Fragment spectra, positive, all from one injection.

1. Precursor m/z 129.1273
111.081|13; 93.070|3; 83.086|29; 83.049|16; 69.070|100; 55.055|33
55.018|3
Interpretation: Likely formula C8H16O ([M+H]+, ion C8H17O+). Estimated probability 0.94. It comes off at 7 s.
Assigned peaks: m/z 55.055 C4H7+ (loss of C4H10O); m/z 69.070 C5H9+ (loss of C3H8O); m/z 83.086 C6H11+ (loss of C2H6O)
Structure candidates for C8H16O [M+H]+, most likely first: 1-Octen-3-ol, C=CC(O)CCCCC, p=0.11; 3,4-dimethylhexanal, CCC(C)C(C)CC=O, p=0.03; something else, p=0.86

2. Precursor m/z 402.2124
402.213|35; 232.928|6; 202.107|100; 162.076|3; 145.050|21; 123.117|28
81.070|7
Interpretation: Likely formula C19H31NO8 ([M+H]+, ion C19H32NO8+). Estimated probability 0.98. It comes off at 108 s.
Assigned peaks: m/z 81.070 C6H9+; m/z 123.117 C9H15+; m/z 145.050 C6H9O4+; m/z 202.107 C9H16NO4+; m/z 402.213 precursor
Structure candidates for C19H31NO8 [M+H]+, most likely first: CC1(C)CC(OC(=O)CCC(=O)O)CC(C)(C)N1CCOC(=O)CCC(=O)O (in silico), p=0.22; something else, p=0.78

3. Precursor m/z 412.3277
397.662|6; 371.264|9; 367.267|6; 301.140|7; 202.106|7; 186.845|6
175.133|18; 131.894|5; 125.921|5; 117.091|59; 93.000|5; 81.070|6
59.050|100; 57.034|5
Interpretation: Likely formula C20H42O7 ([M+NH4]+, ion C20H46NO7+). Class: Organooxygen compounds. Estimated probability 0.95. It comes off at 191 s.
Assigned peaks: m/z 57.034 C3H5O+; m/z 59.050 C3H7O+; m/z 81.070 C6H9+; m/z 117.091 C6H13O2+; m/z 175.133 C9H19O3+
Structure candidates for C20H42O7 [M+NH4]+, most likely first: CCOC(C)COC(C)COC(C)COC(C)COC(C)COC(C)CO, p=0.24; CCOCC(C)OCC(C)OCC(C)OCC(C)OCC(C)OCC(C)O, p=0.20; something else, p=0.56

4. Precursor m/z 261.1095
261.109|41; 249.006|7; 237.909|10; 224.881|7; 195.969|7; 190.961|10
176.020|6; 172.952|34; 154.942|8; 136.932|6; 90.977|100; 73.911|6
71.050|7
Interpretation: Unassigned. It comes off at 182 s.

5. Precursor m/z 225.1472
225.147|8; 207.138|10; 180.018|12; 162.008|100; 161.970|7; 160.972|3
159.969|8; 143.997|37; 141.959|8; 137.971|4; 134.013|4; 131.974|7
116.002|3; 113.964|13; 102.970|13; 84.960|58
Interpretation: No annotation. It comes off at 170 s.

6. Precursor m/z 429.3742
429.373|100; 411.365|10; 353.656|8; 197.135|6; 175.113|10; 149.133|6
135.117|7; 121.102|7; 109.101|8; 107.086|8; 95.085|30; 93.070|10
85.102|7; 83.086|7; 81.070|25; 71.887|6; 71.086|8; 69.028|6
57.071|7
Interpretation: Best ion formula, uncertain: C29H49O2+. Estimated probability 0.51. It comes off at 15 s.
Assigned peaks: m/z 57.071 C4H9+; m/z 71.086 C5H11+; m/z 81.070 C6H9+; m/z 83.086 C6H11+; m/z 85.102 C6H13+; m/z 93.070 C7H9+; m/z 95.085 C7H11+; m/z 107.086 C8H11+; m/z 109.101 C8H13+; m/z 121.102 C9H13+; m/z 135.117 C10H15+; m/z 149.133 C11H17+; m/z 175.113 C12H15O+; m/z 429.373 precursor

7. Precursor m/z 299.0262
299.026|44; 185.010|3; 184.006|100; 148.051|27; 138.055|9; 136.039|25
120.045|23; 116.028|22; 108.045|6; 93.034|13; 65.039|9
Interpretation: Level 3: related to the [M+H]+ ion of sulfamethizole, Cc1nnc(NS(=O)(=O)c2ccc(N)cc2)s1, with +CO (+27.9949 Da). Ion C10H11N4O3S2+, neutral C10H10N4O3S2. Treat the relationship as a lead only. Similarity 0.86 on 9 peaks. It comes off at 141 s.
Assigned peaks: m/z 65.039 C5H5+; m/z 93.034 C6H5O+; m/z 108.045 C6H6NO+ (loss of C4H5N3O2S2); m/z 116.028 C3H6N3S+ (loss of C7H5NO3S); m/z 120.045 C7H6NO+ (loss of C3H5N3O2S2); m/z 136.039 C7H6NO2+ (loss of C3H5N3OS2); m/z 138.055 C7H8NO2+ (loss of C3H3N3OS2); m/z 148.051 C7H6N3O+ (loss of C3H5NO2S2); m/z 184.006 C7H6NO3S+ (loss of C3H5N3S); m/z 299.026 precursor

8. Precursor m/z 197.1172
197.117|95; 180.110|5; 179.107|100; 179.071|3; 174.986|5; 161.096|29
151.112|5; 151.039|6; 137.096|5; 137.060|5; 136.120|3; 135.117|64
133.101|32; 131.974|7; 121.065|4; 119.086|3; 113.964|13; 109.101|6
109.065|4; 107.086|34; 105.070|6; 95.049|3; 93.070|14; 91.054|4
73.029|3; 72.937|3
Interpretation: [M+H]+ of Loliolide (C11H16O3); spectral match. CC1(C)CC(O)CC2(C)OC(=O)C=C12. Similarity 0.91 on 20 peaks. It comes off at 155 s.
Assigned peaks: m/z 91.054 C7H7+ (loss of C4H10O3); m/z 93.070 C7H9+ (loss of C4H8O3); m/z 95.049 C6H7O+ (loss of C5H10O2); m/z 105.070 C8H9+ (loss of C3H8O3); m/z 107.086 C8H11+ (loss of C3H6O3); m/z 109.065 C7H9O+ (loss of C4H8O2); m/z 109.101 C8H13+ (loss of C3H4O3); m/z 119.086 C9H11+ (loss of C2H6O3); m/z 121.065 C8H9O+ (loss of C3H8O2); m/z 133.101 C10H13+ (loss of CH2O2 + H2O); m/z 135.117 C10H15+ (loss of CH2O3); m/z 137.060 C8H9O2+ (loss of C3H8O); m/z 137.096 C9H13O+ (loss of C2H4O2); m/z 151.112 C10H15O+ (loss of CH2O2); m/z 161.096 C11H13O+ (loss of 2 H2O); m/z 179.107 C11H15O2+ (loss of H2O); m/z 197.117 precursor

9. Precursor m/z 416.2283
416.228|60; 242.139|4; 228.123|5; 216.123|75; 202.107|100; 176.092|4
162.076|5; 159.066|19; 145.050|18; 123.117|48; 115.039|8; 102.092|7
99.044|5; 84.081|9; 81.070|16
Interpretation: Likely formula C20H33NO8 ([M+H]+, ion C20H34NO8+). Estimated probability 0.95. It comes off at 133 s.
Assigned peaks: m/z 81.070 C6H9+; m/z 84.081 C5H10N+; m/z 99.044 C5H7O2+; m/z 102.092 C5H12NO+; m/z 115.039 C5H7O3+; m/z 123.117 C9H15+; m/z 145.050 C6H9O4+; m/z 159.066 C7H11O4+; m/z 162.076 C6H12NO4+; m/z 176.092 C7H14NO4+; m/z 202.107 C9H16NO4+; m/z 216.123 C10H18NO4+; m/z 228.123 C11H18NO4+ (loss of C9H16O4); m/z 242.139 C12H20NO4+ (loss of C8H14O4); m/z 416.228 precursor

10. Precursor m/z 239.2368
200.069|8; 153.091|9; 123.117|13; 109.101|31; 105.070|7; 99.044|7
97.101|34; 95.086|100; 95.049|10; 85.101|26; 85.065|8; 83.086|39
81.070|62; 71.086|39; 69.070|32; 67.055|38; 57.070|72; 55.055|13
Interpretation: Composition C16H31O+; not identified further. Estimated probability 1.00. It comes off at 26 s.
Assigned peaks: m/z 55.055 C4H7+ (loss of C12H24O); m/z 57.070 C4H9+ (loss of C12H22O); m/z 67.055 C5H7+ (loss of C11H24O); m/z 69.070 C5H9+ (loss of C11H22O); m/z 71.086 C5H11+ (loss of C11H20O); m/z 81.070 C6H9+ (loss of C10H22O); m/z 83.086 C6H11+ (loss of C10H20O); m/z 85.065 C5H9O+ (loss of C11H22); m/z 85.101 C6H13+ (loss of C10H18O); m/z 95.086 C7H11+ (loss of C9H20O); m/z 97.101 C7H13+ (loss of C9H18O); m/z 109.101 C8H13+ (loss of C8H18O); m/z 123.117 C9H15+ (loss of C7H16O)

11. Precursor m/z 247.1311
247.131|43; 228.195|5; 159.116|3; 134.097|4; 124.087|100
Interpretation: Composition C13H20NaO3+; not identified further. Another ion of the same compound would help confirm this. Estimated probability 0.96. It comes off at 200 s.

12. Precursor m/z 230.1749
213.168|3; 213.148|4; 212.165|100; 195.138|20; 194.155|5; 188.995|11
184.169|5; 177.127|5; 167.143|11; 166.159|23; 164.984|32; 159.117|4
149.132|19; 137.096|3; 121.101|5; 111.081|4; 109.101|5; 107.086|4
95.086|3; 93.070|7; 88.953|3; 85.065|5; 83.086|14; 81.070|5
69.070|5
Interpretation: Likely formula C12H23NO3 ([M+H]+, ion C12H24NO3+). Class: Fatty Acyls. Estimated probability 0.95. It comes off at 201 s.
Assigned peaks: m/z 69.070 C5H9+ (loss of C7H15NO3); m/z 81.070 C6H9+ (loss of C6H15NO3); m/z 83.086 C6H11+ (loss of C6H13NO3); m/z 85.065 C5H9O+ (loss of C7H15NO2); m/z 93.070 C7H9+ (loss of C5H15NO3); m/z 107.086 C8H11+ (loss of C4H13NO3); m/z 109.101 C8H13+ (loss of C4H11NO3); m/z 111.081 C7H11O+ (loss of C5H13NO2); m/z 121.101 C9H13+ (loss of C3H11NO3); m/z 149.132 C11H17+ (loss of CH7NO3); m/z 159.117 C12H15+ (loss of H9NO3); m/z 166.159 C11H20N+ (loss of CH2O2 + H2O); m/z 167.143 C11H19O+ (loss of CH5NO2); m/z 177.127 C12H17O+ (loss of 2 H2O + NH3); m/z 184.169 C11H22NO+ (loss of CH2O2); m/z 194.155 C12H20NO+ (loss of 2 H2O); m/z 195.138 C12H19O2+ (loss of H2O + NH3); m/z 212.165 C12H22NO2+ (loss of H2O)
Structure candidates for C12H23NO3 [M+H]+, most likely first: 12-amino-12-oxododecanoic acid, NC(=O)CCCCCCCCCCC(=O)O (in silico), p=0.21; something else, p=0.79

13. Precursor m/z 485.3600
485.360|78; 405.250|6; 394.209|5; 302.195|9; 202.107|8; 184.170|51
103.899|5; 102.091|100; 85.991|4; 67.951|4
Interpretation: Likely formula C26H48N2O6 ([M+H]+, ion C26H49N2O6+). Estimated probability 0.96. It comes off at 71 s.
Assigned peaks: m/z 102.091 C5H12NO+; m/z 184.170 C11H22NO+; m/z 202.107 C9H16NO4+; m/z 485.360 precursor
Structure candidates for C26H48N2O6 [M+H]+, most likely first: CC1(C)CC(OC(=O)CCC(=O)OC2CC(C)(C)N(CCO)C(C)(C)C2)CC(C)(C)N1CCO, p=0.49; CCON1C(C)(C)CC(OC(=O)CCC(=O)OC2CC(C)(C)N(OCC)C(C)(C)C2)CC1(C)C, p=0.05; something else, p=0.46

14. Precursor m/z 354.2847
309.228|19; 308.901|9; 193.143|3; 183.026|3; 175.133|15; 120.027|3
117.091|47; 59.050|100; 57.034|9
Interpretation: Likely formula C17H36O6 ([M+NH4]+, ion C17H40NO6+). Estimated probability 0.97. It comes off at 168 s.
Assigned peaks: m/z 57.034 C3H5O+; m/z 59.050 C3H7O+; m/z 117.091 C6H13O2+; m/z 175.133 C9H19O3+ (loss of C8H21NO3); m/z 309.228 C15H33O6+ (loss of C2H7N)
Structure candidates for C17H36O6 [M+NH4]+, most likely first: CCOCC(C)OCC(C)OCC(C)OCC(C)OCC(C)O, p=0.46; CCOC(C)COC(C)COC(C)COC(C)COC(C)CO, p=0.29; something else, p=0.25

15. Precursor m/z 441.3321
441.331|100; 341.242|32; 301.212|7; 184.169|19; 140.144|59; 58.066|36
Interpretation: Likely formula C24H44N2O5 ([M+H]+, ion C24H45N2O5+). Estimated probability 0.99. It comes off at 84 s.
Assigned peaks: m/z 58.066 C3H8N+; m/z 140.144 C9H18N+; m/z 184.169 C11H22NO+; m/z 301.212 C15H29N2O4+ (loss of C9H16O); m/z 441.331 precursor

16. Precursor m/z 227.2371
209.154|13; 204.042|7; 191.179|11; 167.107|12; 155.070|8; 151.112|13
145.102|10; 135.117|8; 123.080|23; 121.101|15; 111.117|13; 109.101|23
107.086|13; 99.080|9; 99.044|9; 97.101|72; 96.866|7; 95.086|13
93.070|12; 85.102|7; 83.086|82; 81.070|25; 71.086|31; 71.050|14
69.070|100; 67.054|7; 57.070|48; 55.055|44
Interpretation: Likely formula C15H30O ([M+H]+, ion C15H31O+). Estimated probability 0.93. It comes off at 6 s.
Assigned peaks: m/z 55.055 C4H7+ (loss of C11H24O); m/z 57.070 C4H9+ (loss of C11H22O); m/z 67.054 C5H7+ (loss of C10H24O); m/z 69.070 C5H9+ (loss of C10H22O); m/z 71.050 C4H7O+ (loss of C11H24); m/z 71.086 C5H11+ (loss of C10H20O); m/z 81.070 C6H9+ (loss of C9H22O); m/z 83.086 C6H11+ (loss of C9H20O); m/z 85.102 C6H13+ (loss of C9H18O); m/z 95.086 C7H11+ (loss of C8H20O); m/z 97.101 C7H13+ (loss of C8H18O); m/z 99.080 C6H11O+ (loss of C9H20); m/z 109.101 C8H13+ (loss of C7H18O); m/z 111.117 C8H15+ (loss of C7H16O)

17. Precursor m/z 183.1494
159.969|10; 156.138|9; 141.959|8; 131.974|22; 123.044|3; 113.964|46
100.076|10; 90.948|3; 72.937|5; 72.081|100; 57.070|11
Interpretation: Likely formula C10H18N2O ([M+H]+, ion C10H19N2O+). Estimated probability 0.96. It comes off at 175 s.
Assigned peaks: m/z 57.070 C4H9+ (loss of C6H10N2O); m/z 72.081 C4H10N+ (loss of C6H9NO); m/z 100.076 C5H10NO+ (loss of C5H9N); m/z 156.138 C9H18NO+ (loss of HCN)

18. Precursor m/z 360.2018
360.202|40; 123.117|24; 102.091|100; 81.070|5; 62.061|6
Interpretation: Likely formula C17H29NO7 ([M+H]+, ion C17H30NO7+). Estimated probability 0.92. It comes off at 85 s.
Assigned peaks: m/z 62.061 C2H8NO+; m/z 81.070 C6H9+; m/z 102.091 C5H12NO+; m/z 123.117 C9H15+; m/z 360.202 precursor
Structure candidates for C17H29NO7 [M+H]+, most likely first: CC1(C)CC(OC(=O)CC(CC(=O)O)C(=O)O)CC(C)(C)N1CCO (in silico), p=0.13; something else, p=0.87

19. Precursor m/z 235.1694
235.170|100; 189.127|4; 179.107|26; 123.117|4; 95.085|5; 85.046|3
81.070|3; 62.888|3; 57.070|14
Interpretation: Composition C15H23O2+; not identified further. Estimated probability 1.00. It comes off at 26 s.
Assigned peaks: m/z 57.070 C4H9+ (loss of C11H14O2); m/z 81.070 C6H9+ (loss of C9H14O2); m/z 95.085 C7H11+ (loss of C8H12O2); m/z 123.117 C9H15+ (loss of C6H8O2); m/z 179.107 C11H15O2+ (loss of C4H8); m/z 189.127 C13H17O+ (loss of C2H6O); m/z 235.170 precursor

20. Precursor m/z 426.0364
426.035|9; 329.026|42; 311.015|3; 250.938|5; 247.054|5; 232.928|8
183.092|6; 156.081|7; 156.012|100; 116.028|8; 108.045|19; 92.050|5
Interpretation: Likely formula C15H15N5O4S3 ([M+H]+, ion C15H16N5O4S3+). Estimated probability 0.99. It comes off at 194 s.
Assigned peaks: m/z 92.050 C6H6N+; m/z 108.045 C6H6NO+; m/z 116.028 C3H6N3S+; m/z 156.012 C6H6NO2S+; m/z 156.081 C11H10N+; m/z 247.054 C12H11N2O2S+ (loss of C3H5N3O2S2); m/z 329.026 C10H11N5O4S2+•; m/z 426.035 precursor
Structure candidates for C15H15N5O4S3 [M+H]+, most likely first: Cc1nnc(NS(=O)(=O)c2ccc(NS(=O)(=O)c3ccc(N)cc3)cc2)s1 (in silico), p=0.22; something else, p=0.78

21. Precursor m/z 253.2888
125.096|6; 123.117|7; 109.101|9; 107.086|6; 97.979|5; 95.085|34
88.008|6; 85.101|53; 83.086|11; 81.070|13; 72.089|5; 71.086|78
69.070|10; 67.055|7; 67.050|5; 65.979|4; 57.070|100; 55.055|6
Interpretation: Composition C18H37+; not identified further. Estimated probability 1.00. It comes off at 29 s.
Assigned peaks: m/z 55.055 C4H7+ (loss of C14H30); m/z 57.070 C4H9+ (loss of C14H28); m/z 69.070 C5H9+ (loss of C13H28); m/z 71.086 C5H11+ (loss of C13H26); m/z 83.086 C6H11+ (loss of C12H26); m/z 85.101 C6H13+ (loss of C12H24)

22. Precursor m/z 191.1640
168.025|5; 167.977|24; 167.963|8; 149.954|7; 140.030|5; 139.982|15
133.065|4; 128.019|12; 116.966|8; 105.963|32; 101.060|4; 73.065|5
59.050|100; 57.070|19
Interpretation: Likely formula C10H22O3 ([M+H]+, ion C10H23O3+). Estimated probability 0.98. It comes off at 204 s.
Assigned peaks: m/z 57.070 C4H9+ (loss of C6H14O3); m/z 59.050 C3H7O+ (loss of C7H16O2); m/z 73.065 C4H9O+ (loss of C6H14O2)
Structure candidates for C10H22O3 [M+H]+, most likely first: 1-(1-butoxypropan-2-yloxy)propan-2-ol, CCCCOCC(C)OCC(C)O, p=0.21; 3-(3-butoxypropoxy)propan-1-ol, CCCCOCCCOCCCO (in silico), p=0.05; 2-(2-butoxypropoxy)propan-1-ol, CCCCOC(C)COC(C)CO, p=0.04; something else, p=0.70

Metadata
Instrument: Q Exactive
Study design: Metabolomics of human urine, feces and swabs of skin, oral, nasal, anal and vaginal sites from women living along an urbanization gradient, from jungle villages to the city. The design compares rural and urban living within each body site.
Method: C18 positive ESI, Q Exactive
Run type: blank
Title: Amerindians UrbanizationGradient
Repository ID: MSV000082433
